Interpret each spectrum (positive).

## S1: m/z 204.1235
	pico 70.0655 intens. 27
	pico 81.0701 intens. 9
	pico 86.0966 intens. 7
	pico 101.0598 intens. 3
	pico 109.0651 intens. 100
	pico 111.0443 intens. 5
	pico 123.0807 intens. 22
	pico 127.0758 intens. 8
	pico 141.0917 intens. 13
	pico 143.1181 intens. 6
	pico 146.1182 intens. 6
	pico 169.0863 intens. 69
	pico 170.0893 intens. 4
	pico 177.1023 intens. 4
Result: Main product ions: 169.0863 C9H13O3+, 141.0917 C8H13O2+, 109.0651 C7H9O+, 81.0701 C6H9+. Composition C9H18NO4+; not identified further. Class: Lactones. Observed at 117 s.

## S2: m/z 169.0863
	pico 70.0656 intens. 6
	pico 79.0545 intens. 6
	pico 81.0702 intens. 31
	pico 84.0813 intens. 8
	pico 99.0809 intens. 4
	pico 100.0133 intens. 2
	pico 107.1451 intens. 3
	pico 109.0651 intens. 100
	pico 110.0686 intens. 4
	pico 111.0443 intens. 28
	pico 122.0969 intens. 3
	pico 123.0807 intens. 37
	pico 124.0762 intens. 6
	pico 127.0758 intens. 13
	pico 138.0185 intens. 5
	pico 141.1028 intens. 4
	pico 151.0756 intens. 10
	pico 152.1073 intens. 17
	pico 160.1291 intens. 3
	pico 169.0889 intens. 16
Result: Assigned ions: 151.0756 C9H11O2+, 127.0758 C7H11O2+, 111.0443 C6H7O2+, 109.0651 C7H9O+, 81.0702 C6H9+, 79.0545 C6H7+. Composition C9H13O3+; not identified further. Observed at 106 s.

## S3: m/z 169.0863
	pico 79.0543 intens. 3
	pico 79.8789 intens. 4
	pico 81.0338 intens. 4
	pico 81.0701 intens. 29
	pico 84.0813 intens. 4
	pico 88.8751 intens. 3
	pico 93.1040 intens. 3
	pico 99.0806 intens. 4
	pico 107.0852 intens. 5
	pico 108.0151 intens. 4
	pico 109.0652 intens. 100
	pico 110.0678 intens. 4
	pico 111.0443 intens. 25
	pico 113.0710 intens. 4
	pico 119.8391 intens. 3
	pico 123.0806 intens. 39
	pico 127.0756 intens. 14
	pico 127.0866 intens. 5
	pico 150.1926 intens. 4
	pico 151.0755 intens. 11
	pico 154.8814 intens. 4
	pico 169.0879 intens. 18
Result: Fragment formulas: 111.0443 C6H7O2+, 109.0652 C7H9O+, 81.0701 C6H9+. Composition C9H13O3+; not identified further. Observed at 111 s.

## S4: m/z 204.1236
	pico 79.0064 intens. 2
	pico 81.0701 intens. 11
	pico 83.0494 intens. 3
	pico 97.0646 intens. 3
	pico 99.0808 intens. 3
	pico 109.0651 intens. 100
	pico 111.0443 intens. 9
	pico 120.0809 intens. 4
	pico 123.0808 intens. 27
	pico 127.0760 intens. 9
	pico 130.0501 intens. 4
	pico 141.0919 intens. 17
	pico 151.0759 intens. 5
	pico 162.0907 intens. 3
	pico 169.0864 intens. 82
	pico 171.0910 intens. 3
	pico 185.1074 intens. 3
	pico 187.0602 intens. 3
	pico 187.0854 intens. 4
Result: C9H18NO4+; most likely C9H14O4 as [M+NH4]+. No structure assigned. Class: Lactones. Observed at 96 s.
Chance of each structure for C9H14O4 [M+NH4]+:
- 3-(2,2-dimethyl-5-oxooxolan-3-yl)propanoic acid, CC1(C)OC(=O)CC1CCC(=O)O: 0.06
- 3-hydroxy-5,5-dimethyl-3-(2-oxopropyl)oxolan-2-one, CC(=O)CC1(O)CC(C)(C)OC1=O: 0.04
- something else: 0.90

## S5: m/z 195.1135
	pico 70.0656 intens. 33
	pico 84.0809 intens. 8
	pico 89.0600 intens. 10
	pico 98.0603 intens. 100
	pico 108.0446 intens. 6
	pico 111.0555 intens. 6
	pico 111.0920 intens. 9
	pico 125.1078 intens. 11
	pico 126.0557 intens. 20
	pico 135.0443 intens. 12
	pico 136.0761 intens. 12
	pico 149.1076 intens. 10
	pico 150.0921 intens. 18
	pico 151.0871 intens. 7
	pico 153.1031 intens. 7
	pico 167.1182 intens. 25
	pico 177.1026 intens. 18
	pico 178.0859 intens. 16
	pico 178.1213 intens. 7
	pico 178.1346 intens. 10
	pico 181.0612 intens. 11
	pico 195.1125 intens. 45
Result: Best ion formula, uncertain: C10H15N2O2+. Observed at 105 s.

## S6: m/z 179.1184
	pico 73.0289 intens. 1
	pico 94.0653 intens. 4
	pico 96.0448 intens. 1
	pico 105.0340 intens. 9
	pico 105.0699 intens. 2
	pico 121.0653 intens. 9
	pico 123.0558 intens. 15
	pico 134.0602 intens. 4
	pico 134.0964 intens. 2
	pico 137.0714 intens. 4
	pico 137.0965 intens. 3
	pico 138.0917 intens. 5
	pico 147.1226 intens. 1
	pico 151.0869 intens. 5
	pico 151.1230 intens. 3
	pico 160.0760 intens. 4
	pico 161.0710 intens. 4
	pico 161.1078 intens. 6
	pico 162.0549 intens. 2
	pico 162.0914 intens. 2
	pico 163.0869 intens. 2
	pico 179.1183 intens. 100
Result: Composition C10H15N2O+; not identified further. Observed at 111 s.

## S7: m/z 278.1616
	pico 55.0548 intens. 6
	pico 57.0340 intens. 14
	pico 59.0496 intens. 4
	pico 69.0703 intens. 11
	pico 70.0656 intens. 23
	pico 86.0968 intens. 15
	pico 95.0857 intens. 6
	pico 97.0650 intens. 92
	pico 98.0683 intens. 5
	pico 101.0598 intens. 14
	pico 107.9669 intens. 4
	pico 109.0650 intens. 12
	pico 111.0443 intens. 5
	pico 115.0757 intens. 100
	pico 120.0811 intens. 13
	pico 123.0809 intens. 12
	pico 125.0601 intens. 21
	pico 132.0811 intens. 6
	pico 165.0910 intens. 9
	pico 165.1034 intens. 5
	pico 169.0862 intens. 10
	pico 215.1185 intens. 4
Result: Main product ions: 125.0601 C7H9O2+, 115.0757 C6H11O2+, 97.0650 C6H9O+. Composition C12H24NO6+; not identified further. Observed at 115 s.

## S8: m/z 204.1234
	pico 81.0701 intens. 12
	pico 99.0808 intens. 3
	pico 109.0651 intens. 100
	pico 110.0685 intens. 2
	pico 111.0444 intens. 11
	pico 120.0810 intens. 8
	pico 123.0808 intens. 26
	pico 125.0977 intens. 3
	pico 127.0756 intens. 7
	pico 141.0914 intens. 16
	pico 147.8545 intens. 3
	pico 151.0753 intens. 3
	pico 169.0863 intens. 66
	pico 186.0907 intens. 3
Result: Fragment formulas: 169.0863 C9H13O3+, 109.0651 C7H9O+. Composition C9H18NO4+; not identified further. Class: Lactones. Observed at 91 s.

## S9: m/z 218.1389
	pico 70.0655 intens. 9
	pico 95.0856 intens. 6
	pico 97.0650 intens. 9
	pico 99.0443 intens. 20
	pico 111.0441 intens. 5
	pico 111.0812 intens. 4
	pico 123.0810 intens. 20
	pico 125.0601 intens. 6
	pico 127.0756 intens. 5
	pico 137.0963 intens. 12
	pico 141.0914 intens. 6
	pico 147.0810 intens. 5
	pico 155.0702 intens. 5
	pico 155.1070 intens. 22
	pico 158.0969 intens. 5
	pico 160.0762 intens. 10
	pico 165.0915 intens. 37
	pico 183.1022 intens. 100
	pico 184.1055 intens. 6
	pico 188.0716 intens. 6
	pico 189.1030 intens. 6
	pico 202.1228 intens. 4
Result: C10H20NO4+; most likely C10H16O4 as [M+NH4]+. No structure assigned. Observed at 99 s.
Chance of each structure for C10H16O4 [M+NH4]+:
- 6,9-dioxo-decanoic acid, CC(=O)CCC(=O)CCCCC(=O)O: 0.17
- something else: 0.83

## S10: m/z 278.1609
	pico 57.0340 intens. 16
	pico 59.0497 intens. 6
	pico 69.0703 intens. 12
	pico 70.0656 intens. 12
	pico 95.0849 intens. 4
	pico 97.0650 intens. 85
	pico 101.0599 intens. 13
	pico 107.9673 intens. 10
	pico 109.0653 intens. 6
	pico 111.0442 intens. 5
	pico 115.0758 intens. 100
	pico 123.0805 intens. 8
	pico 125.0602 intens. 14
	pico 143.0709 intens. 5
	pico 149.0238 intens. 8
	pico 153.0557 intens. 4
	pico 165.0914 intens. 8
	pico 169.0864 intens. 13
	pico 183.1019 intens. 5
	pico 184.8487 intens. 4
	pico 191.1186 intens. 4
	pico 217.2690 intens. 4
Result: C12H24NO6+; most likely C12H20O6 as [M+NH4]+. No structure assigned. Observed at 109 s.

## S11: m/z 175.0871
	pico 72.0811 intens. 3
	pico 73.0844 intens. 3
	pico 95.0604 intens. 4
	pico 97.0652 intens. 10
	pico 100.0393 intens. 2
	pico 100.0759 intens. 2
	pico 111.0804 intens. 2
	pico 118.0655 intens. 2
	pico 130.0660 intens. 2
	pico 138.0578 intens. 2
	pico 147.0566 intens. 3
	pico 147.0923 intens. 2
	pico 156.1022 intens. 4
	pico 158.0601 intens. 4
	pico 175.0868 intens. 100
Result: Best ion formula, uncertain: C10H11N2O+. Observed at 111 s.

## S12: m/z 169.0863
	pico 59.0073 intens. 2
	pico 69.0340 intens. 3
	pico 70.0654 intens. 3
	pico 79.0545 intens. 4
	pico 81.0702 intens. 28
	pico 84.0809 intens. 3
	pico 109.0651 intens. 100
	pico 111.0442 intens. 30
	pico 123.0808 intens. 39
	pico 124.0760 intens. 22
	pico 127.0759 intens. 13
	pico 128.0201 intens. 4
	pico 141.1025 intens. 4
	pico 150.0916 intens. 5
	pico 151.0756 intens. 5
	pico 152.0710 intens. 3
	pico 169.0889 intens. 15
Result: Fragments: 111.0442 C6H7O2+, 109.0651 C7H9O+, 81.0702 C6H9+. Composition C9H13O3+; not identified further. Observed at 95 s.

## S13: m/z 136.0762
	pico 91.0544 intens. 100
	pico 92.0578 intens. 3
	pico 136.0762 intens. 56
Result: Composition C8H10NO+; not identified further. Class: Benzene and substituted derivatives. Observed at 106 s.

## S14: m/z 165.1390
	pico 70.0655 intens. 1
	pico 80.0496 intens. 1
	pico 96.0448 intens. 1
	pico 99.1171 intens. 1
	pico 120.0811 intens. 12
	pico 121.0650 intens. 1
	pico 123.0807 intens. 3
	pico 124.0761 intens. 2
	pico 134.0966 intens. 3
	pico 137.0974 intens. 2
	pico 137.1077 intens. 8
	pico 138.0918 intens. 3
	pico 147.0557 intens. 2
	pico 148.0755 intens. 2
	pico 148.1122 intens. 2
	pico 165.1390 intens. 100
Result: Fragment formulas: 137.1077 C8H13N2+, 120.0811 C8H10N+. Composition C10H17N2+; not identified further. Observed at 100 s.

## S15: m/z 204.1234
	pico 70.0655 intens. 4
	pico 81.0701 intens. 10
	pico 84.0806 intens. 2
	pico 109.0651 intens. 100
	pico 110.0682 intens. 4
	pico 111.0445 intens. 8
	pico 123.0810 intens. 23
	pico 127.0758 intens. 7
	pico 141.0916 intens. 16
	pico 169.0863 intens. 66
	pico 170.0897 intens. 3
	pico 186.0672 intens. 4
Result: Composition C9H18NO4+; not identified further. Class: Lactones. Observed at 101 s.

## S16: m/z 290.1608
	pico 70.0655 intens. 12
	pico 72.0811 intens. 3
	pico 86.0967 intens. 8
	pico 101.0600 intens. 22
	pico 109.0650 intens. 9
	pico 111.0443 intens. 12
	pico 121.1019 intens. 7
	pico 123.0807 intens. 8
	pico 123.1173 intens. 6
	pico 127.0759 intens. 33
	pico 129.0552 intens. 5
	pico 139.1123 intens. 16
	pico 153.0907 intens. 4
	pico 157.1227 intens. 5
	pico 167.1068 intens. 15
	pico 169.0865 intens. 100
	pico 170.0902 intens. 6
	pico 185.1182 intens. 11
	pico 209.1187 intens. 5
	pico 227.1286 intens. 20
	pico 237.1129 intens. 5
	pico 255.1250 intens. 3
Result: C13H24NO6+; most likely C13H20O6 as [M+NH4]+. No structure assigned. Observed at 115 s.
Chance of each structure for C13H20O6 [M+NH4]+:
- 6,8-dioxotridecanedioic acid, O=C(O)CCCCC(=O)CC(=O)CCCCC(=O)O: 0.05
- CCC1CC(=O)OC(C)CC(=O)OC(C)CC(=O)O1: 0.03
- CC(C)(CC(=O)CC(=O)CC(C)(C)C(=O)O)C(=O)O (in silico): 0.03
- something else: 0.89

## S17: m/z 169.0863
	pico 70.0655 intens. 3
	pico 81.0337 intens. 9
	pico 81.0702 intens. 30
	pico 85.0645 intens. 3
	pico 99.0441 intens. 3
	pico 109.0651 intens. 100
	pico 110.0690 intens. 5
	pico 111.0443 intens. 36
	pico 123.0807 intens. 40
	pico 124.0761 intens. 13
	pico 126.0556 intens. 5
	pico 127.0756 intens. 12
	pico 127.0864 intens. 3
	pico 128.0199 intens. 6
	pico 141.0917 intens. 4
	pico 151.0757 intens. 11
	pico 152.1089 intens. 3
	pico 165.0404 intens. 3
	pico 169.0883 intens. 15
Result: Composition C9H13O3+; not identified further. Observed at 101 s.

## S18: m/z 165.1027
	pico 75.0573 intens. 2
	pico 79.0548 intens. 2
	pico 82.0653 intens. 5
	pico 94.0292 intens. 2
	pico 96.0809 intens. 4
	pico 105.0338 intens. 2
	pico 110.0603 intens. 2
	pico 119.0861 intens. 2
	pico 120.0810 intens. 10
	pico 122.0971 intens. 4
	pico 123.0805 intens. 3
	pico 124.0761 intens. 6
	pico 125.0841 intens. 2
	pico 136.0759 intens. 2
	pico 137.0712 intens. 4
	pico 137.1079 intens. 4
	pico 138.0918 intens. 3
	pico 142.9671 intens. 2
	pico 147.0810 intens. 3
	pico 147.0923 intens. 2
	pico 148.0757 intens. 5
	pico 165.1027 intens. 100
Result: Fragments: 148.0757 C9H10NO+, 124.0761 C7H10NO+, 120.0810 C8H10N+, 82.0653 C5H8N+. Composition C9H13N2O+; not identified further. Observed at 111 s.

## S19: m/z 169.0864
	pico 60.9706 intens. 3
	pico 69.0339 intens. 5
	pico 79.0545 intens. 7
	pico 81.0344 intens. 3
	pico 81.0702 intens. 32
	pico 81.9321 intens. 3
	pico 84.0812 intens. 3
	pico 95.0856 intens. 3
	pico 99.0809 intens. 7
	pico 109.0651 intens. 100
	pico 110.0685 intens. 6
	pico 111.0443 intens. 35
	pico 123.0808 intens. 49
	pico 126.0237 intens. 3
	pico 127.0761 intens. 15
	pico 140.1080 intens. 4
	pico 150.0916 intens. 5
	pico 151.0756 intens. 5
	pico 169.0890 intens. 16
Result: Composition C9H13O3+; not identified further. Observed at 116 s.

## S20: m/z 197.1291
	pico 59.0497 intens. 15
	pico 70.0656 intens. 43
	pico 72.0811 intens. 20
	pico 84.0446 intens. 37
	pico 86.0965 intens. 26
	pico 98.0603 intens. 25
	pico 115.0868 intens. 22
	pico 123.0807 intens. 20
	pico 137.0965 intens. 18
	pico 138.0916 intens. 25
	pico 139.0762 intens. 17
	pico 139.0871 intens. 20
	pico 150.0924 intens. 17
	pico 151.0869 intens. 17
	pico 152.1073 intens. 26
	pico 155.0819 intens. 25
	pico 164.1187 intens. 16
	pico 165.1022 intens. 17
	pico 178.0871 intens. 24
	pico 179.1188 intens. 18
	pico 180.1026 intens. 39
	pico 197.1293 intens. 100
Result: Composition C10H17N2O2+; not identified further. Observed at 113 s.

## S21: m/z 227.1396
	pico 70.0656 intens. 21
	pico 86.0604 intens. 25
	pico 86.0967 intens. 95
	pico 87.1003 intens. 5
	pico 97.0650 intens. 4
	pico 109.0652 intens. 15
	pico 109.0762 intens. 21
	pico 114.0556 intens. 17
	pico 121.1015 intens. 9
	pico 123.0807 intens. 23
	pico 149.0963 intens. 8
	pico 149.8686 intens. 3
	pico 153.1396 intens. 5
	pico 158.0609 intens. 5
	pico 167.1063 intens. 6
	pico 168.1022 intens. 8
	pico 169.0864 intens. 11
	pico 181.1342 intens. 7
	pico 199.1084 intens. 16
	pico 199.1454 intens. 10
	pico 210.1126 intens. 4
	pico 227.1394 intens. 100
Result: Fragments: 199.1084 C9H15N2O3+, 114.0556 C5H8NO2+, 109.0762 C6H9N2+, 86.0967 C5H12N+, 86.0604 C4H8NO+, 70.0656 C4H8N+. C11H19N2O3+; most likely C11H18N2O3 as [M+H]+. No structure assigned. Class: Carboxylic acids and derivatives. Observed at 116 s.
Chance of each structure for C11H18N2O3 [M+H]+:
- CC(C)CC1NC(=O)C2C(O)CCN2C1=O: 0.26
- cyclo(L-Leu-L-4-Hyp), CC(C)CC1NC(=O)C2CC(O)CN2C1=O: 0.15
- CCC(C)C1NC(=O)C2CC(O)CN2C1=O: 0.06
- CCC(C)C1NC(=O)C2C(O)CCN2C1=O: 0.05
- CC(C)CC1N=C(O)C2CCC(O)N2C1=O: 0.05
- something else: 0.43

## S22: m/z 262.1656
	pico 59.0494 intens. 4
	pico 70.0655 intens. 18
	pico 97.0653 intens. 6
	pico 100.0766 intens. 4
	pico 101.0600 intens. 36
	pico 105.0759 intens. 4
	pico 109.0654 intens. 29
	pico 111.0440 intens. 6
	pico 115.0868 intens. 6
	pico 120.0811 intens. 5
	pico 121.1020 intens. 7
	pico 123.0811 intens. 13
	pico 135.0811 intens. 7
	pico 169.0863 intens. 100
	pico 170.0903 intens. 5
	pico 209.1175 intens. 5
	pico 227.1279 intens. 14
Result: C12H24NO5+; most likely C12H20O5 as [M+NH4]+. No structure assigned. Observed at 113 s.

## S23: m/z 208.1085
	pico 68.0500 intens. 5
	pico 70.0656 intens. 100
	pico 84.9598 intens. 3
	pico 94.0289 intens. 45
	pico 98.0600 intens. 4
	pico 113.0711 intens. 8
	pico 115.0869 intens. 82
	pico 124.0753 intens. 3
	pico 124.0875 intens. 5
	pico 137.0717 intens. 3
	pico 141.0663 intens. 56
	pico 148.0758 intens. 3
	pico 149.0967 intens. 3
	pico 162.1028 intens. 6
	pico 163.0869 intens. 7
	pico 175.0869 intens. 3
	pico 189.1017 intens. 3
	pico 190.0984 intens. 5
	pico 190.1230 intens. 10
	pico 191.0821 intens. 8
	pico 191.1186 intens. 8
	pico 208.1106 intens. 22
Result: C10H14N3O2+; most likely C10H13N3O2 as [M+H]+. No structure assigned. Class: Carboxylic acids and derivatives. Observed at 93 s.
Chance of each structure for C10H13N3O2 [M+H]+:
- N-(2-oxopiperidin-3-yl)-1H-pyrrole-2-carboxamide, O=C(NC1CCCNC1=O)c1ccc[nH]1: 0.35
- 1-(1H-pyrrole-2-carbonyl)pyrrolidine-2-carboxamide, NC(=O)C1CCCN1C(=O)c1ccc[nH]1: 0.07
- something else: 0.58

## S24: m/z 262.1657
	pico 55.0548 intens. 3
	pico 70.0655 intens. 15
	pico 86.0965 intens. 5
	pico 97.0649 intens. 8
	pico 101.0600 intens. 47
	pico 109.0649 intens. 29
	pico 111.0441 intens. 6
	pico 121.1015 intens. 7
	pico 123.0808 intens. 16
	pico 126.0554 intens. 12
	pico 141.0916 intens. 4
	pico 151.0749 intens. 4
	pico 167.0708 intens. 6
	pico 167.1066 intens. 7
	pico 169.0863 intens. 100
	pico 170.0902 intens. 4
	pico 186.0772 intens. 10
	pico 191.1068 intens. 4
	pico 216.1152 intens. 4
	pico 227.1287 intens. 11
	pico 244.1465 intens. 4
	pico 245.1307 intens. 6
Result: Main product ions: 227.1287 C12H19O4+, 169.0863 C9H13O3+, 109.0649 C7H9O+, 101.0600 C5H9O2+. C12H24NO5+; most likely C12H20O5 as [M+NH4]+. No structure assigned. Observed at 108 s.

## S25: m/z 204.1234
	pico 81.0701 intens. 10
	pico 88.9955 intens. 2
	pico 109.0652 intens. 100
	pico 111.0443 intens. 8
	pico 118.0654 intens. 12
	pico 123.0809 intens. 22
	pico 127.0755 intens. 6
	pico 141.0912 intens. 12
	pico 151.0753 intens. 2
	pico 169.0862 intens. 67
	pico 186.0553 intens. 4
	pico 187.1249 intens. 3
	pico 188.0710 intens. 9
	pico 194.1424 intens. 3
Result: Main product ions: 169.0862 C9H13O3+, 141.0912 C8H13O2+, 109.0652 C7H9O+. Composition C9H18NO4+; not identified further. Class: Lactones. Observed at 107 s.

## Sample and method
Sample origin: Homo sapiens
Acquired on: Q Exactive
Method: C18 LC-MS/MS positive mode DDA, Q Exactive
Treatment: peroxymonosulfate bleaching
Material: tooth crown (enamel and dentin)
Title: phase 3 300 human teeth samples
